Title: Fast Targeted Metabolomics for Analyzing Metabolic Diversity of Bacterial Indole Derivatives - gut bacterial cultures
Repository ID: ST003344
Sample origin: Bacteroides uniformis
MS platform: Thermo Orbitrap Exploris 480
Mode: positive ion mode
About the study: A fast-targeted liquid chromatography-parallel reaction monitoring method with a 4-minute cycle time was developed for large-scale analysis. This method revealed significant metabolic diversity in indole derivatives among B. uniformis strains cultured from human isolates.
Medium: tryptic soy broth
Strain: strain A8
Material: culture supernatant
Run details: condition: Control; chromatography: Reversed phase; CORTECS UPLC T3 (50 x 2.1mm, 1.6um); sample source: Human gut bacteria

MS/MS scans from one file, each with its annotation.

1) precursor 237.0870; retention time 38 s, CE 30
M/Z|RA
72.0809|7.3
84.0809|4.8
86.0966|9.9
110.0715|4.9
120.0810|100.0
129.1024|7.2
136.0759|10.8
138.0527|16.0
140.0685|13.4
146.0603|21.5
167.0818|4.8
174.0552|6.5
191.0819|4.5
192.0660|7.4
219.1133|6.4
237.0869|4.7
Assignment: Tentative composition C11H13N2O4+.
Annotated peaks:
- 237.0869 C11H13N2O4+ (precursor)
- 192.0660 C10H10NO3+ (loss of CH3NO)
- 191.0819 C10H11N2O2+ (loss of CH2O2)
- 174.0552 C10H8NO2+ (loss of CH5NO2)
- 167.0818 C8H11N2O2+ (loss of C3H2O2)
- 146.0603 C9H8NO+ (loss of C2H5NO3)
- 136.0759 C8H10NO+ (loss of C3H3NO3)
- 120.0810 C8H10N+ (loss of C3H3NO4)
- 84.0809 C5H10N+ (loss of C6H3NO4)

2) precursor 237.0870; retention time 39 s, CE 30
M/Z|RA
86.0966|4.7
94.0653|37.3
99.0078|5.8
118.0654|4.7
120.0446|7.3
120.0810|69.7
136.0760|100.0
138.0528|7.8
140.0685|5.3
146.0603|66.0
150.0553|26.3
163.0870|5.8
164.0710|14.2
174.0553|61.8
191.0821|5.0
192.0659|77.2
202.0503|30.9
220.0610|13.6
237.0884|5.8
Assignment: [M+H]+ of Formylkynurenine (C11H12N2O4); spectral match. NC(CC(=O)c1ccccc1NC=O)C(=O)O.
Annotated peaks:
- 237.0884 C11H13N2O4+ (precursor)
- 220.0610 C11H10NO4+ (loss of NH3)
- 202.0503 C11H8NO3+ (loss of H2O + NH3)
- 192.0659 C10H10NO3+ (loss of CH3NO)
- 191.0821 C10H11N2O2+ (loss of CH2O2)
- 174.0553 C10H8NO2+ (loss of CH5NO2)
- 164.0710 C9H10NO2+ (*CC(=O)c1ccccc1NC=O)
- 163.0870 C9H11N2O+ (loss of C2H2O3)
- 150.0553 C8H8NO2+ (*C(=O)c1ccccc1NC=O)
- 146.0603 C9H8NO+ (loss of C2H5NO3)
- 136.0760 C8H10NO+ (loss of C3H3NO3)
- 120.0446 C7H6NO+ (*c1ccccc1NC=O)
- 118.0654 C8H8N+ (loss of C3H5NO4)
- 99.0078 C4H3O3+ (loss of C7H10N2O)
- 94.0653 C6H8N+ (loss of C5H5NO4)

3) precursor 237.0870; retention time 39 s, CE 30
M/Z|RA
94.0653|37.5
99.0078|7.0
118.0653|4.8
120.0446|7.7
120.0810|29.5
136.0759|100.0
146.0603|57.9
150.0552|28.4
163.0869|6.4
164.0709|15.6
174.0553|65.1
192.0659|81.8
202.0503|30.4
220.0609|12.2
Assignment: [M+H]+ of Formylkynurenine (C11H12N2O4); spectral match. NC(CC(=O)c1ccccc1NC=O)C(=O)O. Compound class: Organooxygen compounds.
Annotated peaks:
- 220.0609 C11H10NO4+ (loss of NH3)
- 202.0503 C11H8NO3+ (loss of H2O + NH3)
- 192.0659 C10H10NO3+ (loss of CH3NO)
- 174.0553 C10H8NO2+ (loss of CH5NO2)
- 164.0709 C9H10NO2+ (*CC(=O)c1ccccc1NC=O)
- 163.0869 C9H11N2O+ (loss of C2H2O3)
- 150.0552 C8H8NO2+ (*C(=O)c1ccccc1NC=O)
- 146.0603 C9H8NO+ (loss of C2H5NO3)
- 136.0759 C8H10NO+ (loss of C3H3NO3)
- 120.0446 C7H6NO+ (*c1ccccc1NC=O)
- 118.0653 C8H8N+ (loss of C3H5NO4)
- 99.0078 C4H3O3+ (loss of C7H10N2O)
- 94.0653 C6H8N+ (loss of C5H5NO4)

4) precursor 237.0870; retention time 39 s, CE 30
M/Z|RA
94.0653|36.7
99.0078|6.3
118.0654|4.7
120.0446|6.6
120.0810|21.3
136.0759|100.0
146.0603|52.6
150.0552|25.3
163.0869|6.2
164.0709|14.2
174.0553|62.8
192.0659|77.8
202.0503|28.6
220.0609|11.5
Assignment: Putatively Formylkynurenine (C11H12N2O4, [M+H]+): NC(CC(=O)c1ccccc1NC=O)C(=O)O.
Annotated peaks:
- 220.0609 C11H10NO4+ (loss of NH3)
- 202.0503 C11H8NO3+ (loss of H2O + NH3)
- 192.0659 C10H10NO3+ (loss of CH3NO)
- 174.0553 C10H8NO2+ (loss of CH5NO2)
- 164.0709 C9H10NO2+ (*CC(=O)c1ccccc1NC=O)
- 163.0869 C9H11N2O+ (loss of C2H2O3)
- 150.0552 C8H8NO2+ (*C(=O)c1ccccc1NC=O)
- 146.0603 C9H8NO+ (loss of C2H5NO3)
- 136.0759 C8H10NO+ (loss of C3H3NO3)
- 120.0446 C7H6NO+ (*c1ccccc1NC=O)
- 118.0654 C8H8N+ (loss of C3H5NO4)
- 99.0078 C4H3O3+ (loss of C7H10N2O)
- 94.0653 C6H8N+ (loss of C5H5NO4)

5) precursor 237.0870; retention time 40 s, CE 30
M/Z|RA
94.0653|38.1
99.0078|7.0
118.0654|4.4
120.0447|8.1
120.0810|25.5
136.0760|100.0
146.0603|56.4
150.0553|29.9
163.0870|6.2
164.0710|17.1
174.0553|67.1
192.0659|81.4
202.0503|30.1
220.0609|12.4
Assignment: [M+H]+ of Formylkynurenine (C11H12N2O4); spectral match. NC(CC(=O)c1ccccc1NC=O)C(=O)O No standard was run, so an isomer is possible. Belongs to Organooxygen compounds.
Annotated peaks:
- 220.0609 C11H10NO4+ (loss of NH3)
- 202.0503 C11H8NO3+ (loss of H2O + NH3)
- 192.0659 C10H10NO3+ (loss of CH3NO)
- 174.0553 C10H8NO2+ (loss of CH5NO2)
- 164.0710 C9H10NO2+ (*CC(=O)c1ccccc1NC=O)
- 163.0870 C9H11N2O+ (loss of C2H2O3)
- 150.0553 C8H8NO2+ (*C(=O)c1ccccc1NC=O)
- 146.0603 C9H8NO+ (loss of C2H5NO3)
- 136.0760 C8H10NO+ (loss of C3H3NO3)
- 120.0447 C7H6NO+ (*c1ccccc1NC=O)
- 118.0654 C8H8N+ (loss of C3H5NO4)
- 99.0078 C4H3O3+ (loss of C7H10N2O)
- 94.0653 C6H8N+ (loss of C5H5NO4)

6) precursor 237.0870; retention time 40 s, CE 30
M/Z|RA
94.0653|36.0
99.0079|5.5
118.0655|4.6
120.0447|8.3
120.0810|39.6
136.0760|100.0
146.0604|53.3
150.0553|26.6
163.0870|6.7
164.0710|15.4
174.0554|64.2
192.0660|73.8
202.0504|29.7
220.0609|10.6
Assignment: Neutral formula C11H12N2O4 ([M+H]+); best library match Formylkynurenine, SMILES NC(CC(=O)c1ccccc1NC=O)C(=O)O.
Annotated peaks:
- 220.0609 C11H10NO4+ (loss of NH3)
- 202.0504 C11H8NO3+ (loss of H2O + NH3)
- 192.0660 C10H10NO3+ (loss of CH3NO)
- 174.0554 C10H8NO2+ (loss of CH5NO2)
- 164.0710 C9H10NO2+ (*CC(=O)c1ccccc1NC=O)
- 163.0870 C9H11N2O+ (loss of C2H2O3)
- 150.0553 C8H8NO2+ (*C(=O)c1ccccc1NC=O)
- 146.0604 C9H8NO+ (loss of C2H5NO3)
- 136.0760 C8H10NO+ (loss of C3H3NO3)
- 120.0447 C7H6NO+ (*c1ccccc1NC=O)
- 118.0655 C8H8N+ (loss of C3H5NO4)
- 99.0079 C4H3O3+ (loss of C7H10N2O)
- 94.0653 C6H8N+ (loss of C5H5NO4)

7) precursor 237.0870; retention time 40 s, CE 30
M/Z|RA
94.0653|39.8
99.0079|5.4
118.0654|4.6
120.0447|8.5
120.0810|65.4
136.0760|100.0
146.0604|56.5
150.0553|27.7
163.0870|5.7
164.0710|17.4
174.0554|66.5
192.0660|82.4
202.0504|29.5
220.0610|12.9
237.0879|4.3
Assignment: C11H12N2O4, seen as [M+H]+. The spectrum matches Formylkynurenine, NC(CC(=O)c1ccccc1NC=O)C(=O)O (MSI level 2). A positional isomer or stereoisomer could give the same spectrum.
Annotated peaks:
- 237.0879 C11H13N2O4+ (precursor)
- 220.0610 C11H10NO4+ (loss of NH3)
- 202.0504 C11H8NO3+ (loss of H2O + NH3)
- 192.0660 C10H10NO3+ (loss of CH3NO)
- 174.0554 C10H8NO2+ (loss of CH5NO2)
- 164.0710 C9H10NO2+ (*CC(=O)c1ccccc1NC=O)
- 163.0870 C9H11N2O+ (loss of C2H2O3)
- 150.0553 C8H8NO2+ (*C(=O)c1ccccc1NC=O)
- 146.0604 C9H8NO+ (loss of C2H5NO3)
- 136.0760 C8H10NO+ (loss of C3H3NO3)
- 120.0447 C7H6NO+ (*c1ccccc1NC=O)
- 118.0654 C8H8N+ (loss of C3H5NO4)
- 99.0079 C4H3O3+ (loss of C7H10N2O)
- 94.0653 C6H8N+ (loss of C5H5NO4)

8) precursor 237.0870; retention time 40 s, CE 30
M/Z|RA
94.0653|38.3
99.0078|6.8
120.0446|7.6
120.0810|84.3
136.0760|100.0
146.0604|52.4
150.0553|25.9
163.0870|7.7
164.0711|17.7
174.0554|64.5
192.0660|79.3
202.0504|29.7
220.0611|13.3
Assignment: Level 2: Formylkynurenine | C11H12N2O4 | [M+H]+ | NC(CC(=O)c1ccccc1NC=O)C(=O)O Regioisomers cannot be ruled out by MS2. Class: Organooxygen compounds.
Annotated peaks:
- 220.0611 C11H10NO4+ (loss of NH3)
- 202.0504 C11H8NO3+ (loss of H2O + NH3)
- 192.0660 C10H10NO3+ (loss of CH3NO)
- 174.0554 C10H8NO2+ (loss of CH5NO2)
- 164.0711 C9H10NO2+ (*CC(=O)c1ccccc1NC=O)
- 163.0870 C9H11N2O+ (loss of C2H2O3)
- 150.0553 C8H8NO2+ (*C(=O)c1ccccc1NC=O)
- 146.0604 C9H8NO+ (loss of C2H5NO3)
- 136.0760 C8H10NO+ (loss of C3H3NO3)
- 120.0446 C7H6NO+ (*c1ccccc1NC=O)
- 99.0078 C4H3O3+ (loss of C7H10N2O)
- 94.0653 C6H8N+ (loss of C5H5NO4)

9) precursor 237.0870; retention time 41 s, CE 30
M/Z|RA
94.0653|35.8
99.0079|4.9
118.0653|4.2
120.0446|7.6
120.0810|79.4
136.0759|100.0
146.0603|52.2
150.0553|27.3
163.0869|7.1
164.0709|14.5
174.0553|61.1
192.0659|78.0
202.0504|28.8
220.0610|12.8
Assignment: [M+H]+ of Formylkynurenine (C11H12N2O4); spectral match. NC(CC(=O)c1ccccc1NC=O)C(=O)O No standard was run, so an isomer is possible.
Annotated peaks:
- 220.0610 C11H10NO4+ (loss of NH3)
- 202.0504 C11H8NO3+ (loss of H2O + NH3)
- 192.0659 C10H10NO3+ (loss of CH3NO)
- 174.0553 C10H8NO2+ (loss of CH5NO2)
- 164.0709 C9H10NO2+ (*CC(=O)c1ccccc1NC=O)
- 163.0869 C9H11N2O+ (loss of C2H2O3)
- 150.0553 C8H8NO2+ (*C(=O)c1ccccc1NC=O)
- 146.0603 C9H8NO+ (loss of C2H5NO3)
- 136.0759 C8H10NO+ (loss of C3H3NO3)
- 120.0446 C7H6NO+ (*c1ccccc1NC=O)
- 118.0653 C8H8N+ (loss of C3H5NO4)
- 99.0079 C4H3O3+ (loss of C7H10N2O)
- 94.0653 C6H8N+ (loss of C5H5NO4)

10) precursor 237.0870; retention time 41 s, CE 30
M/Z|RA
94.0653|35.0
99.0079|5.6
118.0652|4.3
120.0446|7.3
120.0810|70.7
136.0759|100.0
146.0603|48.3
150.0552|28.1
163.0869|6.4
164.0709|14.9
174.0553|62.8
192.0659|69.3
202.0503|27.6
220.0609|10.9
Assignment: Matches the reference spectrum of Formylkynurenine. Formula C11H12N2O4, ion [M+H]+, structure NC(CC(=O)c1ccccc1NC=O)C(=O)O. Compound class: Organic oxygen compounds / Organooxygen compounds.
Annotated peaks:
- 220.0609 C11H10NO4+ (loss of NH3)
- 202.0503 C11H8NO3+ (loss of H2O + NH3)
- 192.0659 C10H10NO3+ (loss of CH3NO)
- 174.0553 C10H8NO2+ (loss of CH5NO2)
- 164.0709 C9H10NO2+ (*CC(=O)c1ccccc1NC=O)
- 163.0869 C9H11N2O+ (loss of C2H2O3)
- 150.0552 C8H8NO2+ (*C(=O)c1ccccc1NC=O)
- 146.0603 C9H8NO+ (loss of C2H5NO3)
- 136.0759 C8H10NO+ (loss of C3H3NO3)
- 120.0446 C7H6NO+ (*c1ccccc1NC=O)
- 118.0652 C8H8N+ (loss of C3H5NO4)
- 99.0079 C4H3O3+ (loss of C7H10N2O)
- 94.0653 C6H8N+ (loss of C5H5NO4)

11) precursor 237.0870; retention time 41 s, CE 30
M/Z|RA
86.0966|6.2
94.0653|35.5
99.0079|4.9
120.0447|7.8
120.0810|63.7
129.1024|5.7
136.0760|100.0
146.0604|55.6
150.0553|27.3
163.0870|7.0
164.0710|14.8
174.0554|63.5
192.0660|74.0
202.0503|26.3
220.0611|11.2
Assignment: [M+H]+ of Formylkynurenine (C11H12N2O4); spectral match. C(N)(CC(=O)c1ccccc1NC=O)C(=O)O.
Annotated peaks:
- 220.0611 C11H10NO4+ (loss of NH3)
- 202.0503 C11H8NO3+ (loss of H2O + NH3)
- 192.0660 C10H10NO3+ (loss of CH3NO)
- 174.0554 C10H8NO2+ (loss of CH5NO2)
- 164.0710 C9H10NO2+ (*CC(=O)c1ccccc1NC=O)
- 163.0870 C9H11N2O+ (loss of C2H2O3)
- 150.0553 C8H8NO2+ (*C(=O)c1ccccc1NC=O)
- 146.0604 C9H8NO+ (loss of C2H5NO3)
- 136.0760 C8H10NO+ (loss of C3H3NO3)
- 120.0447 C7H6NO+ (*c1ccccc1NC=O)
- 99.0079 C4H3O3+ (loss of C7H10N2O)
- 94.0653 C6H8N+ (loss of C5H5NO4)

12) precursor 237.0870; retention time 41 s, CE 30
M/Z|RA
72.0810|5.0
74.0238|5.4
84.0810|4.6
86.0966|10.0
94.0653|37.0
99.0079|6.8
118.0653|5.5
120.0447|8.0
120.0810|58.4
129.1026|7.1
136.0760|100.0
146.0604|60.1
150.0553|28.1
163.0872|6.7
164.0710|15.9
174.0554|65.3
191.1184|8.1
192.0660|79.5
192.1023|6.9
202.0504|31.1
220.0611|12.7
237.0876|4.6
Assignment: Neutral formula C11H12N2O4 ([M+H]+); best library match Formylkynurenine, SMILES NC(CC(=O)c1ccccc1NC=O)C(=O)O. (Organic oxygen compounds > Organooxygen compounds).
Annotated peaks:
- 237.0876 C11H13N2O4+ (precursor)
- 220.0611 C11H10NO4+ (loss of NH3)
- 202.0504 C11H8NO3+ (loss of H2O + NH3)
- 192.0660 C10H10NO3+ (loss of CH3NO)
- 174.0554 C10H8NO2+ (loss of CH5NO2)
- 164.0710 C9H10NO2+ (*CC(=O)c1ccccc1NC=O)
- 163.0872 C9H11N2O+ (loss of C2H2O3)
- 150.0553 C8H8NO2+ (*C(=O)c1ccccc1NC=O)
- 146.0604 C9H8NO+ (loss of C2H5NO3)
- 136.0760 C8H10NO+ (loss of C3H3NO3)
- 120.0447 C7H6NO+ (*c1ccccc1NC=O)
- 118.0653 C8H8N+ (loss of C3H5NO4)
- 99.0079 C4H3O3+ (loss of C7H10N2O)
- 94.0653 C6H8N+ (loss of C5H5NO4)
- 84.0810 C5H10N+ (loss of C6H3NO4)
- 74.0238 C2H4NO2+ (loss of C9H9NO2)

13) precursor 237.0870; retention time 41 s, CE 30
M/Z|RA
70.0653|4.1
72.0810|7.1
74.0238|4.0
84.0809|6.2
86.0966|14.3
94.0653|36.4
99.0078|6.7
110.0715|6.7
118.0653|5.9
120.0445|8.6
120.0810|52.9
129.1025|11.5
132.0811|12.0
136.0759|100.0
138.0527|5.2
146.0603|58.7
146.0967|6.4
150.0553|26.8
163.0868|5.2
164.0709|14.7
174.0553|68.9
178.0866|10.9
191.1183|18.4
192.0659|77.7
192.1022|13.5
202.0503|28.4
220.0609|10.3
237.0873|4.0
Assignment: [M+H]+ of C11H12N2O4. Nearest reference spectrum Formylkynurenine, NC(CC(=O)c1ccccc1NC=O)C(=O)O; the fit is partial, so an isomer is as likely. Class: Organooxygen compounds.
Annotated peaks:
- 237.0873 C11H13N2O4+ (precursor)
- 220.0609 C11H10NO4+ (loss of NH3)
- 202.0503 C11H8NO3+ (loss of H2O + NH3)
- 192.0659 C10H10NO3+ (loss of CH3NO)
- 174.0553 C10H8NO2+ (loss of CH5NO2)
- 164.0709 C9H10NO2+ (loss of C2H3NO2)
- 163.0868 C9H11N2O+ (loss of C2H2O3)
- 150.0553 C8H8NO2+ (loss of C3H5NO2)
- 146.0603 C9H8NO+ (loss of C2H5NO3)
- 136.0759 C8H10NO+ (loss of C3H3NO3)
- 120.0445 C7H6NO+ (loss of C4H7NO3)
- 118.0653 C8H8N+ (loss of C3H5NO4)
- 99.0078 C4H3O3+ (loss of C7H10N2O)
- 94.0653 C6H8N+ (loss of C5H5NO4)
- 84.0809 C5H10N+ (loss of C6H3NO4)
- 74.0238 C2H4NO2+ (loss of C9H9NO2)
- 70.0653 C4H8N+ (loss of C7H5NO4)

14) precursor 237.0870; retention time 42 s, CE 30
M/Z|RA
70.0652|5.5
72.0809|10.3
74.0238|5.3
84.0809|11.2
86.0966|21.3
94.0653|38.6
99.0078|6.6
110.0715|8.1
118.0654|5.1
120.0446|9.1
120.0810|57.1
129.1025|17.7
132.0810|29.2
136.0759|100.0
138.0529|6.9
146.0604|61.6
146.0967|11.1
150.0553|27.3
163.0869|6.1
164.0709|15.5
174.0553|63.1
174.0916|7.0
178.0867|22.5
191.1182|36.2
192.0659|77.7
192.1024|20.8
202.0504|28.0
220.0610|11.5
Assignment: [M+H]+ of C11H12N2O4. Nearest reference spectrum Formylkynurenine, NC(CC(=O)c1ccccc1NC=O)C(=O)O; the fit is partial, so an isomer is as likely.
Annotated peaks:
- 220.0610 C11H10NO4+ (loss of NH3)
- 202.0504 C11H8NO3+ (loss of H2O + NH3)
- 192.0659 C10H10NO3+ (loss of CH3NO)
- 174.0553 C10H8NO2+ (loss of CH5NO2)
- 164.0709 C9H10NO2+ (loss of C2H3NO2)
- 163.0869 C9H11N2O+ (loss of C2H2O3)
- 150.0553 C8H8NO2+ (loss of C3H5NO2)
- 146.0604 C9H8NO+ (loss of C2H5NO3)
- 136.0759 C8H10NO+ (loss of C3H3NO3)
- 120.0446 C7H6NO+ (loss of C4H7NO3)
- 118.0654 C8H8N+ (loss of C3H5NO4)
- 99.0078 C4H3O3+ (loss of C7H10N2O)
- 94.0653 C6H8N+ (loss of C5H5NO4)
- 84.0809 C5H10N+ (loss of C6H3NO4)
- 74.0238 C2H4NO2+ (loss of C9H9NO2)
- 70.0652 C4H8N+ (loss of C7H5NO4)

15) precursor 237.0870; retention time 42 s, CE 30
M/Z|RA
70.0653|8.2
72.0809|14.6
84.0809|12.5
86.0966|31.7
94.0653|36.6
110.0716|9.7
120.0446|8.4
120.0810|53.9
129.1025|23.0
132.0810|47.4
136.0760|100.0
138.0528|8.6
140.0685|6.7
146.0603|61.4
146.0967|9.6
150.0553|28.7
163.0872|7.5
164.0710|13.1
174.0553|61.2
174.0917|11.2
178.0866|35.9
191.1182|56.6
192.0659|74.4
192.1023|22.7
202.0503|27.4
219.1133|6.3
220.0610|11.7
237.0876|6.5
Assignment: Level 3: C11H12N2O4 | [M+H]+ | Formylkynurenine or isomer | c1cccc(NC=O)c1C(=O)CC(N)C(=O)O.
Annotated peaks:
- 237.0876 C11H13N2O4+ (precursor)
- 220.0610 C11H10NO4+ (loss of NH3)
- 202.0503 C11H8NO3+ (loss of H2O + NH3)
- 192.0659 C10H10NO3+ (loss of CH3NO)
- 174.0553 C10H8NO2+ (loss of CH5NO2)
- 164.0710 C9H10NO2+ (loss of C2H3NO2)
- 163.0872 C9H11N2O+ (loss of C2H2O3)
- 150.0553 C8H8NO2+ (loss of C3H5NO2)
- 146.0603 C9H8NO+ (loss of C2H5NO3)
- 136.0760 C8H10NO+ (loss of C3H3NO3)
- 120.0446 C7H6NO+ (loss of C4H7NO3)
- 94.0653 C6H8N+ (loss of C5H5NO4)
- 84.0809 C5H10N+ (loss of C6H3NO4)
- 70.0653 C4H8N+ (loss of C7H5NO4)

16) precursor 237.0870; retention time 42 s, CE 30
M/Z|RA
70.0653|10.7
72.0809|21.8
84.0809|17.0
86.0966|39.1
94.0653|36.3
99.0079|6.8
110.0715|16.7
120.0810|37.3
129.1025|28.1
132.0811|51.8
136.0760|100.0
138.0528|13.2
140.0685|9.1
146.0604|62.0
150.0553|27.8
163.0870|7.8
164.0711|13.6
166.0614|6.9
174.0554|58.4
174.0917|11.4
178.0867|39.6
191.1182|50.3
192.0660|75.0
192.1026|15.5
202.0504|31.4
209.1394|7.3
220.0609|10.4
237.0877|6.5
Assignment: Level 3: C11H12N2O4 | [M+H]+ | Formylkynurenine or isomer | NC(CC(=O)c1ccccc1NC=O)C(=O)O.
Annotated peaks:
- 237.0877 C11H13N2O4+ (precursor)
- 220.0609 C11H10NO4+ (loss of NH3)
- 202.0504 C11H8NO3+ (loss of H2O + NH3)
- 192.0660 C10H10NO3+ (loss of CH3NO)
- 174.0554 C10H8NO2+ (loss of CH5NO2)
- 164.0711 C9H10NO2+ (loss of C2H3NO2)
- 163.0870 C9H11N2O+ (loss of C2H2O3)
- 150.0553 C8H8NO2+ (loss of C3H5NO2)
- 146.0604 C9H8NO+ (loss of C2H5NO3)
- 136.0760 C8H10NO+ (loss of C3H3NO3)
- 99.0079 C4H3O3+ (loss of C7H10N2O)
- 94.0653 C6H8N+ (loss of C5H5NO4)
- 84.0809 C5H10N+ (loss of C6H3NO4)
- 70.0653 C4H8N+ (loss of C7H5NO4)

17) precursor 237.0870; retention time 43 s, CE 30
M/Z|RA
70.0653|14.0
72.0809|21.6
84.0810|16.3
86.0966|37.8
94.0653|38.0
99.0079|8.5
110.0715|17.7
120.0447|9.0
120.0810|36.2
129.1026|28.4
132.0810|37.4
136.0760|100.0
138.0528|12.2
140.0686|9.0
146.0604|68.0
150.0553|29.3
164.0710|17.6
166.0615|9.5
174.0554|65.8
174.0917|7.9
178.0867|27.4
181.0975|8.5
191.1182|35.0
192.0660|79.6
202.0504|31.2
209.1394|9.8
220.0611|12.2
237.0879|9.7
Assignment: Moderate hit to Formylkynurenine, NC(CC(=O)c1ccccc1NC=O)C(=O)O; C11H12N2O4 as [M+H]+. The formula is firmer than the structure. Class: Organooxygen compounds.
Annotated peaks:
- 237.0879 C11H13N2O4+ (precursor)
- 220.0611 C11H10NO4+ (loss of NH3)
- 202.0504 C11H8NO3+ (loss of H2O + NH3)
- 192.0660 C10H10NO3+ (loss of CH3NO)
- 174.0554 C10H8NO2+ (loss of CH5NO2)
- 164.0710 C9H10NO2+ (loss of C2H3NO2)
- 150.0553 C8H8NO2+ (loss of C3H5NO2)
- 146.0604 C9H8NO+ (loss of C2H5NO3)
- 136.0760 C8H10NO+ (loss of C3H3NO3)
- 120.0447 C7H6NO+ (loss of C4H7NO3)
- 99.0079 C4H3O3+ (loss of C7H10N2O)
- 94.0653 C6H8N+ (loss of C5H5NO4)
- 84.0810 C5H10N+ (loss of C6H3NO4)
- 70.0653 C4H8N+ (loss of C7H5NO4)

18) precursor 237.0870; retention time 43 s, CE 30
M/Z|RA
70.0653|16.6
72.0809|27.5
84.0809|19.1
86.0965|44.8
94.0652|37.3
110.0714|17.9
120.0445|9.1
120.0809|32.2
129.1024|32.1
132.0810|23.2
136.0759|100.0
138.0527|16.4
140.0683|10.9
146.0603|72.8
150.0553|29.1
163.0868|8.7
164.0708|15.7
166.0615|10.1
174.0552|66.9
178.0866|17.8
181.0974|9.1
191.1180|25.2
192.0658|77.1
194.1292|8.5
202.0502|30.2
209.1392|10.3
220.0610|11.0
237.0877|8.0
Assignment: Formula C11H12N2O4, ion [M+H]+. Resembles Formylkynurenine (NC(CC(=O)c1ccccc1NC=O)C(=O)O) but not peak for peak; possibly an isomer.
Annotated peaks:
- 237.0877 C11H13N2O4+ (precursor)
- 220.0610 C11H10NO4+ (loss of NH3)
- 202.0502 C11H8NO3+ (loss of H2O + NH3)
- 192.0658 C10H10NO3+ (loss of CH3NO)
- 174.0552 C10H8NO2+ (loss of CH5NO2)
- 164.0708 C9H10NO2+ (loss of C2H3NO2)
- 163.0868 C9H11N2O+ (loss of C2H2O3)
- 150.0553 C8H8NO2+ (loss of C3H5NO2)
- 146.0603 C9H8NO+ (loss of C2H5NO3)
- 136.0759 C8H10NO+ (loss of C3H3NO3)
- 120.0445 C7H6NO+ (loss of C4H7NO3)
- 94.0652 C6H8N+ (loss of C5H5NO4)
- 84.0809 C5H10N+ (loss of C6H3NO4)
- 70.0653 C4H8N+ (loss of C7H5NO4)

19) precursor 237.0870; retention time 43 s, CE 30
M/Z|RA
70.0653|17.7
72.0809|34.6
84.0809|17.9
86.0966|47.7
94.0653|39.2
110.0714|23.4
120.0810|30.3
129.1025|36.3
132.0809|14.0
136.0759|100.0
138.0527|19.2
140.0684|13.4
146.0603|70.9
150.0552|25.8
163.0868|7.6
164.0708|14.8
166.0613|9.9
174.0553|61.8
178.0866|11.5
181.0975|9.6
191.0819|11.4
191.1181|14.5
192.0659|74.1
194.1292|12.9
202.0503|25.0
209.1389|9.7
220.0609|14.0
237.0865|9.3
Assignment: [M+H]+ of C11H12N2O4. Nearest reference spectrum Formylkynurenine, NC(CC(=O)c1ccccc1NC=O)C(=O)O; the fit is partial, so an isomer is as likely. Compound class: Organic oxygen compounds > Organooxygen compounds.
Annotated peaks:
- 237.0865 C11H13N2O4+ (precursor)
- 220.0609 C11H10NO4+ (loss of NH3)
- 202.0503 C11H8NO3+ (loss of H2O + NH3)
- 192.0659 C10H10NO3+ (loss of CH3NO)
- 191.0819 C10H11N2O2+ (loss of CH2O2)
- 174.0553 C10H8NO2+ (loss of CH5NO2)
- 164.0708 C9H10NO2+ (loss of C2H3NO2)
- 163.0868 C9H11N2O+ (loss of C2H2O3)
- 150.0552 C8H8NO2+ (loss of C3H5NO2)
- 146.0603 C9H8NO+ (loss of C2H5NO3)
- 136.0759 C8H10NO+ (loss of C3H3NO3)
- 94.0653 C6H8N+ (loss of C5H5NO4)
- 84.0809 C5H10N+ (loss of C6H3NO4)
- 70.0653 C4H8N+ (loss of C7H5NO4)

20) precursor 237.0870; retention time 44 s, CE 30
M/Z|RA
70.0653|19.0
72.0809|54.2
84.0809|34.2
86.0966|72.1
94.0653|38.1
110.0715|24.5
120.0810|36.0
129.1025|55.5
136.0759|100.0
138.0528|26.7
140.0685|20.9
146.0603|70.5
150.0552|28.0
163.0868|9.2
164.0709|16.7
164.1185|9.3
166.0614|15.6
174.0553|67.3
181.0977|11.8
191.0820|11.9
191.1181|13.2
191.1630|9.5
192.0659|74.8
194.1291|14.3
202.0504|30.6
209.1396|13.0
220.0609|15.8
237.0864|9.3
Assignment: C11H12N2O4, [M+H]+: Formylkynurenine or an isomer (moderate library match). NC(CC(=O)c1ccccc1NC=O)C(=O)O. Compound class: Organic oxygen compounds / Organooxygen compounds.
Annotated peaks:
- 237.0864 C11H13N2O4+ (precursor)
- 220.0609 C11H10NO4+ (loss of NH3)
- 202.0504 C11H8NO3+ (loss of H2O + NH3)
- 192.0659 C10H10NO3+ (loss of CH3NO)
- 191.0820 C10H11N2O2+ (loss of CH2O2)
- 174.0553 C10H8NO2+ (loss of CH5NO2)
- 164.0709 C9H10NO2+ (loss of C2H3NO2)
- 163.0868 C9H11N2O+ (loss of C2H2O3)
- 150.0552 C8H8NO2+ (loss of C3H5NO2)
- 146.0603 C9H8NO+ (loss of C2H5NO3)
- 136.0759 C8H10NO+ (loss of C3H3NO3)
- 94.0653 C6H8N+ (loss of C5H5NO4)
- 84.0809 C5H10N+ (loss of C6H3NO4)
- 70.0653 C4H8N+ (loss of C7H5NO4)

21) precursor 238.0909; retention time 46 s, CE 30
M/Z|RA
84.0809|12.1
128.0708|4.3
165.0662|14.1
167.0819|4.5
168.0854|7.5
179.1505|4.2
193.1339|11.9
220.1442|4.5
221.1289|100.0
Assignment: Not annotated.

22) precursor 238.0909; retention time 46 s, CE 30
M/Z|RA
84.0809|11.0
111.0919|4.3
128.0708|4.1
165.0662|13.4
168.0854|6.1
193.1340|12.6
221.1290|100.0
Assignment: Unassigned.
